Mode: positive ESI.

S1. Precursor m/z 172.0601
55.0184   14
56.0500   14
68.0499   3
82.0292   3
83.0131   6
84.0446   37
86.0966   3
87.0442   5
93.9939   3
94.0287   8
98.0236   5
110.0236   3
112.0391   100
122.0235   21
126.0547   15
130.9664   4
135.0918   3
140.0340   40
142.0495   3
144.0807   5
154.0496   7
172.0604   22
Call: Composition C7H10NO4+; not identified further. (p = 0.98). Eluted at 7.8 min.
Peaks: 55.0184 C3H3O+; 56.0500 C3H6N+; 83.0131 C4H3O2+ loss of C3H7NO2; 84.0446 C4H6NO+ loss of C3H4O3; 87.0442 C4H7O2+ loss of C3H3NO2; 94.0287 C5H4NO+ loss of C2H6O3; 98.0236 C4H4NO2+ loss of C3H6O2; 112.0391 C5H6NO2+ loss of C2H4O2; 122.0235 C6H4NO2+ loss of CH6O2; 126.0547 C6H8NO2+ loss of CH2O2; 140.0340 C6H6NO3+ loss of CH4O; 154.0496 C7H8NO3+ loss of H2O; 172.0604 precursor

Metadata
Method: positive ionization, MS/MS, C18 HPLC-HRMS
Run type: pooled QC
Dataset: Comparative metabolomics with Metaboseek reveals functions of peroxisomal alpha-oxidation in C. elegans
Accession: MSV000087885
